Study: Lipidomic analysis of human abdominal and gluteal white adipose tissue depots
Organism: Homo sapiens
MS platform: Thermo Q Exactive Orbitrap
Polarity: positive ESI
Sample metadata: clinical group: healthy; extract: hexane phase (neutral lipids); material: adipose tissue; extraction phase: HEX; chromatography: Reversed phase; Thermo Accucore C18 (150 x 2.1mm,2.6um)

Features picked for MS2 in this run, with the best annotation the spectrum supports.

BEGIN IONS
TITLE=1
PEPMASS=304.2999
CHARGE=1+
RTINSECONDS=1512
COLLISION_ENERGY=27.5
304.300 100 C21H38N+ precursor
91.055 27 C7H7+
212.238 24 C14H30N+ loss of C7H8
182.118 14
58.066 8 C3H8N+
111.117 3 C8H15+ loss of C13H23N
82.946 2
96.965 1
59.050 1
END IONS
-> Benzododecinium, CCCCCCCCCCCC[N+](C)(C)Cc1ccccc1 or a close isomer (C21H38N, [M]+).
Ranked candidates for C21H38N [M]+: Benzododecinium, CCCCCCCCCCCC[N+](C)(C)Cc1ccccc1 (0.99); other (0.01)

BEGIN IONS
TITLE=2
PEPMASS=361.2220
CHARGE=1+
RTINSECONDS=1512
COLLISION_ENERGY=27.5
129.019 100 C5H5O4+
185.081 38 C9H13O4+ loss of C9H20O3
157.013 6 C6H5O5+
245.139 6
189.076 4
57.071 3 C4H9+ (piece *CCCC)
END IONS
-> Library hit: Tributyl citrate; C18H32O7; [M+H]+; CCCCOC(=O)CC(O)(CC(=O)OCCCC)C(=O)OCCCC. A positional isomer or stereoisomer could give the same spectrum.

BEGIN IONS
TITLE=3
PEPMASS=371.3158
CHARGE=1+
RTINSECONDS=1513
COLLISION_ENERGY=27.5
129.055 100 C6H9O3+
147.065 95 C6H11O4+
101.060 54 C5H9O2+
268.264 46
71.086 37 C5H11+
111.045 34 C6H7O2+
171.102 32
57.071 25 C4H9+
91.058 15
96.963 12
END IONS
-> Formula C22H42O4, ion [M+H]+. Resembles Di(2-ethylhexyl) adipate (CCCCC(CC)COC(=O)CCCCC(=O)OCC(CC)CCCC) but not peak for peak; possibly an isomer.

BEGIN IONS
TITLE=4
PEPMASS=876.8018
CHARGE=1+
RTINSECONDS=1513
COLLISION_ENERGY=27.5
577.520 100 C37H69O4+
603.536 50 C39H71O4+
95.086 42 C7H11+
81.071 31 C6H9+
83.086 30 C6H11+
109.102 26 C8H13+
265.253 25 C18H33O+
97.102 23 C7H13+
69.071 21 C5H9+
71.086 20 C5H11+
END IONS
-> Lipid: TG 52:2 (C55H102O6, [M+NH4]+). Only the total of carbons and double bonds is known.

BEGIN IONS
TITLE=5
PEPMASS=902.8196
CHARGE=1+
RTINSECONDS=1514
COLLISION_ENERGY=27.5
603.536 100 C39H71O4+
95.086 29 C7H11+
81.071 24 C6H9+
265.253 22 C18H33O+
83.086 20 C6H11+
97.102 18 C7H13+
109.102 18 C8H13+
69.071 17 C5H9+
121.102 17
135.117 16
END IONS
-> Level 3: TG 54:3 | C57H104O6 | [M+NH4]+.

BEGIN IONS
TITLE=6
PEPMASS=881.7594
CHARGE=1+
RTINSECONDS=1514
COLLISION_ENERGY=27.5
881.758 100 C55H102NaO6+ precursor
599.502 23 C37H68NaO4+
577.520 20
625.517 15 C39H70NaO4+
603.536 12
95.086 9 C7H11+
81.071 8 C6H9+
580.539 8
83.086 7 C6H11+
71.086 6 C5H11+
END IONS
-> Ion formula probably C55H102NaO6+.

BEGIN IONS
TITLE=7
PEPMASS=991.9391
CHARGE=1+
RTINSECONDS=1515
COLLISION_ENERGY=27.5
95.086 100 C7H11+
691.652 82
81.071 77 C6H9+
83.086 72 C6H11+
692.655 71
690.644 65 C44H84NO4+
109.102 65 C8H13+
97.102 59 C7H13+
607.558 54
689.638 48 C44H83NO4+•
END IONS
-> Ion formula C62H123N2O6+; adduct and structure open. This ion alone may not settle the call.

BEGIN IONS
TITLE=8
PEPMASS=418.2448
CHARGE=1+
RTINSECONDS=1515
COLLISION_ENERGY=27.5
201.113 100 C10H17O4+
129.055 37 C6H9O3+
147.065 32 C6H11O4+
183.102 26 C10H15O3+
111.045 13 C6H7O2+
171.102 10 C9H15O3+
101.060 8 C5H9O2+
401.218 8 C20H33O8+ loss of NH3
96.963 7
255.160 6 C14H23O4+ loss of C6H13NO4
END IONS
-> Ion formula C20H36NO8+; adduct and structure open.

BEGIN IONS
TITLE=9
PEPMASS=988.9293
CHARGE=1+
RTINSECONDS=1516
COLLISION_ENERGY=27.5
689.645 100 C45H85O4+
95.086 71 C7H11+
81.071 52 C6H9+
97.102 50 C7H13+
83.086 49 C6H11+
109.102 45 C8H13+
605.551 45 C39H73O4+
687.630 37 C45H83O4+
69.071 32 C5H9+
603.536 30 C39H71O4+
END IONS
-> [M+NH4]+ of TG 60:2, C63H118O6 (rule-based lipid annotation).

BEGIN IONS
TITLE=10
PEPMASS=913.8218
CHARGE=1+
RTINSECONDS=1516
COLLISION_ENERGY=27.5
913.822 100 C57H110NaO6+ precursor
629.549 34 C39H74NaO4+
607.567 33
71.086 9 C5H11+
95.086 8 C7H11+
85.102 7 C6H13+
109.102 6 C8H13+
97.102 5 C7H13+
81.071 5 C6H9+
83.086 4 C6H11+
END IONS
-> Ion formula probably C57H110NaO6+.

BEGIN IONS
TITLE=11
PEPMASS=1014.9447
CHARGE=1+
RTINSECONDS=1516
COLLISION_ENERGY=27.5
715.661 100 C47H87O4+
95.086 87 C7H11+
81.071 73 C6H9+
83.086 55 C6H11+
109.102 53 C8H13+
97.102 53 C7H13+
603.536 53 C39H71O4+
659.598 43 C43H79O4+
121.102 33
135.117 31
END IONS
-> Lipid: TG 62:3 (C65H120O6, [M+NH4]+).

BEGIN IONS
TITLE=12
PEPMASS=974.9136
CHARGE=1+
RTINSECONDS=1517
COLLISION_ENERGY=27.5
95.086 100 C7H11+
675.630 75 C44H83O4+
81.071 74 C6H9+
603.536 73 C39H71O4+
677.645 62 C44H85O4+
109.102 60 C8H13+
97.102 51 C7H13+
83.086 48 C6H11+
71.086 46 C5H11+
85.102 39 C6H13+
END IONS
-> [M+NH4]+ of TG 59:2, C62H116O6 (rule-based lipid annotation).

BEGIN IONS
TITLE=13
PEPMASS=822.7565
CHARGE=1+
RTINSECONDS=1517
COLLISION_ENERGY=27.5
549.489 100 C35H65O4+
523.473 67 C33H63O4+
95.086 50 C7H11+
577.520 47 C37H69O4+
109.102 35 C8H13+
81.071 35 C6H9+
57.071 34 C4H9+
71.086 34 C5H11+
83.086 29 C6H11+
97.102 28 C7H13+
END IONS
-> Lipid: TG 48:1 (C51H96O6, [M+NH4]+). Only the total of carbons and double bonds is known.

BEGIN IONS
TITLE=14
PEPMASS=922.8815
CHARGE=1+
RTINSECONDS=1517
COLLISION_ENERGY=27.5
621.583 100 C40H77O4+
95.086 97 C7H11+
593.551 67 C38H73O4+
71.086 64 C5H11+
109.102 62 C8H13+
81.071 56 C6H9+
97.102 56 C7H13+
85.102 52 C6H13+
635.599 51 C41H79O4+
83.086 46 C6H11+
END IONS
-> Level 3: TG 55:0 | C58H112O6 | [M+NH4]+.

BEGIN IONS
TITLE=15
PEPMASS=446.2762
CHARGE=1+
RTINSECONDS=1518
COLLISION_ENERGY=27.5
129.055 100 C6H9O3+
229.144 73 C12H21O4+
147.066 72 C6H11O4+
201.113 63 C10H17O4+
211.133 54 C12H19O3+
83.086 44 C6H11+
111.045 36 C6H7O2+
183.102 35 C10H15O3+
101.060 21 C5H9O2+
171.102 20 C9H15O3+
END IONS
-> Likely formula C22H36O8 ([M+NH4]+, ion C22H40NO8+).
Ranked candidates for C22H36O8 [M+NH4]+: O=C1CCCCC(=O)OCCCCOC(=O)CCCCC(=O)OCCCCCCO1 (in silico) (0.09); CC1(C)COC(=O)CCCCC(=O)OCC(C)(C)COC(=O)CCCCC(=O)OC1 (0.04); O=C1CCCCCCC(=O)OCCCCOC(=O)CCCCC(=O)OCCCCO1 (in silico) (0.03); other (0.84)

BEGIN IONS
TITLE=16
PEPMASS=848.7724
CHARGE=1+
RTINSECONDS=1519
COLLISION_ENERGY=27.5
549.489 100 C35H65O4+
575.505 77 C37H67O4+
95.086 55 C7H11+
577.520 49 C37H69O4+
81.071 43 C6H9+
83.086 39 C6H11+
109.102 35 C8H13+
97.102 32 C7H13+
69.071 25 C5H9+
135.117 25
END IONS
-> Level 3: TG 50:2 | C53H98O6 | [M+NH4]+.

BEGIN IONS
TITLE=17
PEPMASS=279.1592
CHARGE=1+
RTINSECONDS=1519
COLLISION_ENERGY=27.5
149.024 100 C8H5O3+ loss of C8H18O
209.081 23 C11H13O4+ loss of C5H10
57.071 20 C4H9+
191.071 19 C11H11O3+ loss of C5H12O
167.034 6 C8H7O4+ loss of C8H16
81.071 5 C6H9+ loss of C10H14O4
95.086 4 C7H11+ loss of C9H12O4
71.086 4
101.060 4
87.045 4
END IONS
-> Likely formula C16H22O4 ([M+H]+, ion C16H23O4+). Likely class: Benzene and substituted derivatives.
Ranked candidates for C16H22O4 [M+H]+: 2-O-pentan-2-yl 1-O-propyl benzene-1,2-dicarboxylate, CCCOC(=O)c1ccccc1C(=O)OC(C)CCC (0.06); Dibutyl phthalate, CCCCOC(=O)c1ccccc1C(=O)OCCCC (0.04); Diisobutyl phthalate, CC(C)COC(=O)c1ccccc1C(=O)OCC(C)C (0.03); other (0.87)

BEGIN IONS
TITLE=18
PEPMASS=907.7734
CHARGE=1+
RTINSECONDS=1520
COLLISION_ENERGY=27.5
907.774 100 C57H104NaO6+ precursor
625.518 38 C39H70NaO4+
603.536 27
95.086 18 C7H11+
606.555 17
71.086 13 C5H11+
83.086 12 C6H11+
97.102 11 C7H13+
81.071 11 C6H9+
109.102 11 C8H13+
END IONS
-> Ion formula probably C57H104NaO6+.

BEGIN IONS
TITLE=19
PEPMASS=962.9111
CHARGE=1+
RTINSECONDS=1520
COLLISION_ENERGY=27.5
95.086 100 C7H11+
689.646 95 C45H85O4+
663.630 67 C43H83O4+
81.071 65 C6H9+
83.086 64 C6H11+
109.102 62 C8H13+
97.102 57 C7H13+
71.086 56 C5H11+
551.505 49 C35H67O4+
85.102 42 C6H13+
END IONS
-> Lipid: TG 58:1 (C61H116O6, [M+NH4]+).

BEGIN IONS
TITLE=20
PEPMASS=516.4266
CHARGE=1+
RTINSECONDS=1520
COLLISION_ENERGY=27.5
355.285 100 C21H39O4+ loss of C8H19NO2
127.112 61 C8H15O+
327.254 58 C19H35O4+ loss of C10H23NO2
57.071 51 C4H9+
145.123 23 C8H17O2+
155.143 19 C10H19O+
158.964 19
90.977 17
95.086 16 C7H11+
81.071 15 C6H9+
END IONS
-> Likely formula C29H54O6 ([M+NH4]+, ion C29H58NO6+).

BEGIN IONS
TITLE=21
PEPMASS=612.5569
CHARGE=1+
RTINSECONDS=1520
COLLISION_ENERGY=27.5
313.274 100 C19H37O3+
339.290 86 C21H39O3+
577.520 76 C37H69O4+ loss of H2O + NH3
95.086 35 C7H11+
81.071 29 C6H9+
71.086 29 C5H11+
57.071 27 C4H9+
83.086 26 C6H11+
97.102 21 C7H13+
85.102 21 C6H13+
END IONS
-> Fragments are those of a diacylglycerol. Mass fits DG 16:0_18:1, C37H70O5, as [M+NH4]+.

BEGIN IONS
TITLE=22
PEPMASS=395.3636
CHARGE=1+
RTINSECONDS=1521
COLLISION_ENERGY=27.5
395.364 100 C24H47N2O2+ precursor
377.353 54 C24H45N2O+ loss of H2O
197.202 38 C12H25N2+ loss of C12H22O2
89.060 5
65.912 4
96.963 3
65.914 3
83.086 2
57.071 2
133.086 2
END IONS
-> Ion formula probably C24H47N2O2+.

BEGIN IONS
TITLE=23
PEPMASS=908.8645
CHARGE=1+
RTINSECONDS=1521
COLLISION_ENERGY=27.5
607.567 100 C39H75O4+
95.086 26 C7H11+
71.086 25 C5H11+
85.102 20 C6H13+
109.102 18 C8H13+
97.102 17 C7H13+
81.071 17 C6H9+
83.086 14 C6H11+
123.117 11
635.598 10 C41H79O4+
END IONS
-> triacylglycerol; TG 54:0; C57H110O6; [M+NH4]+.

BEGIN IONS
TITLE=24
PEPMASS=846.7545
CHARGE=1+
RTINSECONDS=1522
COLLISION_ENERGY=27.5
575.505 100 C37H67O4+
547.473 89 C35H63O4+
95.086 76 C7H11+
549.489 71 C35H65O4+
81.071 64 C6H9+
121.102 47
83.086 47 C6H11+
109.102 46 C8H13+
135.117 39
69.071 36 C5H9+
END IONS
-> Level 3: TG 50:3 | C53H96O6 | [M+NH4]+.

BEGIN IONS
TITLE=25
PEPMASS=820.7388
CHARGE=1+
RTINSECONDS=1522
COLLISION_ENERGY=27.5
521.458 100 C33H61O4+
95.086 78 C7H11+
547.473 74 C35H63O4+
549.489 68 C35H65O4+
81.071 58 C6H9+
109.102 50 C8H13+
575.505 49 C37H67O4+
83.086 48 C6H11+
97.102 36 C7H13+
135.117 35
END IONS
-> Lipid: TG 48:2 (C51H94O6, [M+NH4]+).

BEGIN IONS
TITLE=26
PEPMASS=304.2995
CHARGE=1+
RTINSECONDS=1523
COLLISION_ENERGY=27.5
304.300 100 C21H38N+ precursor
91.055 23 C7H7+
212.238 23 C14H30N+ loss of C7H8
182.118 13
58.066 7 C3H8N+
65.905 3
111.117 3 C8H15+ loss of C13H23N
82.946 2
96.965 1
59.050 1
END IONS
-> Benzododecinium, CCCCCCCCCCCC[N+](C)(C)Cc1ccccc1 or a close isomer (C21H38N, [M]+). Likely class: Benzene and substituted derivatives.
Ranked candidates for C21H38N [M]+: Benzododecinium, CCCCCCCCCCCC[N+](C)(C)Cc1ccccc1 (0.99); other (0.01)

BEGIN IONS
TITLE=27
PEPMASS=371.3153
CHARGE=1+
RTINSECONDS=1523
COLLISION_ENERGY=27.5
129.055 100 C6H9O3+
147.066 80 C6H11O4+
101.060 46 C5H9O2+
111.045 36 C6H7O2+
268.264 35
71.086 34 C5H11+
57.071 27 C4H9+
171.102 27
91.058 18
285.010 10
END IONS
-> Tentative: Di(2-ethylhexyl) adipate (C22H42O4, [M+H]+), C(CCCC(=O)OCC(CC)CCCC)C(=O)OCC(CC)CCCC, or a close isomer. (Lipids and lipid-like molecules > Fatty Acyls)

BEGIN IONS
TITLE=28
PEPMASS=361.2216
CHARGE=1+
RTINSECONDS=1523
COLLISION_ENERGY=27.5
129.019 100 C5H5O4+
185.081 44 C9H13O4+ loss of C9H20O3
245.139 8
157.014 7 C6H5O5+
57.071 4 C4H9+ (piece *CCCC)
END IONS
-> [M+H]+ of Tributyl citrate (C18H32O7); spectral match. O=C(OCCCC)C(O)(CC(=O)OCCCC)CC(=O)OCCCC

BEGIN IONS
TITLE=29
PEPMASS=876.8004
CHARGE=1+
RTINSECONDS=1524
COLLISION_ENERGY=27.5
577.520 100 C37H69O4+
603.536 52 C39H71O4+
95.086 42 C7H11+
81.071 32 C6H9+
83.086 31 C6H11+
109.102 28 C8H13+
265.253 25 C18H33O+
97.102 24 C7H13+
69.071 22 C5H9+
121.102 19
END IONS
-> Lipid: TG 52:2 (C55H102O6, [M+NH4]+).

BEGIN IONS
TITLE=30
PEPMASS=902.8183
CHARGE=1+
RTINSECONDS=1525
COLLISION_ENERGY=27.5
603.536 100 C39H71O4+
95.086 29 C7H11+
81.071 25 C6H9+
83.086 22 C6H11+
265.253 22 C18H33O+
109.102 20 C8H13+
97.102 18 C7H13+
121.102 18
135.117 17
69.071 16 C5H9+
END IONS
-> [M+NH4]+ of TG 54:3, C57H104O6 (rule-based lipid annotation). Sum composition; the individual chains are not resolved.

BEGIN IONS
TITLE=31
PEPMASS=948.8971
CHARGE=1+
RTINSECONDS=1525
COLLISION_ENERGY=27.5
649.614 100 C42H81O4+
95.086 89 C7H11+
647.599 64 C42H79O4+
81.071 62 C6H9+
71.086 56 C5H11+
97.102 56 C7H13+
109.102 55 C8H13+
83.086 50 C6H11+
577.520 48 C37H69O4+
675.630 46 C44H83O4+
END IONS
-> Level 3: TG 57:1 | C60H114O6 | [M+NH4]+. Only the total of carbons and double bonds is known.

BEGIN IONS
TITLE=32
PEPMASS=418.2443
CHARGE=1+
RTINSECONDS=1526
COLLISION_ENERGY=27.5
201.113 100 C10H17O4+
129.055 43 C6H9O3+
147.066 29 C6H11O4+
183.102 29 C10H15O3+
111.045 12 C6H7O2+
171.102 10 C9H15O3+
401.218 7 C20H33O8+ loss of NH3
96.963 7
255.159 6 C14H23O4+ loss of C6H13NO4
101.060 5 C5H9O2+
END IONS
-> Ion formula C20H36NO8+; adduct and structure open.

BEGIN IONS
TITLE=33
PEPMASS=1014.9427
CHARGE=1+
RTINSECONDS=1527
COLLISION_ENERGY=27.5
95.086 100 C7H11+
601.520 90 C39H69O4+
81.071 88 C6H9+
717.677 88 C47H89O4+
715.661 85 C47H87O4+
109.102 61 C8H13+
83.086 50 C6H11+
97.102 45 C7H13+
123.117 38
121.102 34
END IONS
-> Level 3: TG 62:3 | C65H120O6 | [M+NH4]+.

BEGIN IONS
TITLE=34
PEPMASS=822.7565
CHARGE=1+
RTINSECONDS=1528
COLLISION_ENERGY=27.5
549.489 100 C35H65O4+
523.473 67 C33H63O4+
95.086 52 C7H11+
577.520 48 C37H69O4+
109.102 34 C8H13+
81.071 33 C6H9+
71.086 32 C5H11+
57.071 32 C4H9+
83.086 31 C6H11+
97.102 27 C7H13+
END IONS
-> triacylglycerol; TG 48:1; C51H96O6; [M+NH4]+. Sum composition; the individual chains are not resolved.

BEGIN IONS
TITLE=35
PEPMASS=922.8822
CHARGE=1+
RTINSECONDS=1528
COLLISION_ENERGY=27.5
649.614 100 C42H81O4+
95.086 72 C7H11+
71.086 59 C5H11+
551.505 56 C35H67O4+
621.582 52 C40H77O4+
109.102 44 C8H13+
81.071 42 C6H9+
85.102 41 C6H13+
97.102 37 C7H13+
83.086 35 C6H11+
END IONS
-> Level 3: TG 55:0 | C58H112O6 | [M+NH4]+.

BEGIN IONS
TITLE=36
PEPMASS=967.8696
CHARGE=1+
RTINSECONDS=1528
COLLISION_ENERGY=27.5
967.869 100 C61H116NaO6+ precursor
711.628 9 C45H84NaO4+
689.646 7
599.502 6 C37H68NaO4+
95.086 6 C7H11+
685.611 6 C43H82NaO4+
663.630 5
577.520 5
683.597 5 C43H80NaO4+
71.086 4 C5H11+
END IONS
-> Ion formula probably C61H116NaO6+.

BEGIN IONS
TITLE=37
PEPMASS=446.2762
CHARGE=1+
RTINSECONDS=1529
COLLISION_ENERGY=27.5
129.055 100 C6H9O3+
147.066 83 C6H11O4+
201.113 63 C10H17O4+
211.133 61 C12H19O3+
229.144 60 C12H21O4+
83.086 52 C6H11+
111.045 48 C6H7O2+
183.102 32 C10H15O3+
101.060 23 C5H9O2+
283.191 23 C16H27O4+ loss of C6H13NO4
END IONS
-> Likely formula C22H36O8 ([M+NH4]+, ion C22H40NO8+).
Ranked candidates for C22H36O8 [M+NH4]+: O=C1CCCCC(=O)OCCCCOC(=O)CCCCC(=O)OCCCCCCO1 (in silico) (0.09); CC1(C)COC(=O)CCCCC(=O)OCC(C)(C)COC(=O)CCCCC(=O)OC1 (0.04); O=C1CCCCCCC(=O)OCCCCOC(=O)CCCCC(=O)OCCCCO1 (in silico) (0.03); other (0.84)

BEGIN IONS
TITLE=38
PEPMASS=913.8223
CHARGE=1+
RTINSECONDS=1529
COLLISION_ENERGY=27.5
913.821 100 C57H110NaO6+ precursor
607.567 35
629.549 31 C39H74NaO4+
71.086 9 C5H11+
95.086 7 C7H11+
85.102 7 C6H13+
109.102 6 C8H13+
97.102 6 C7H13+
81.071 5 C6H9+
83.086 5 C6H11+
END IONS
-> Ion formula probably C57H110NaO6+.
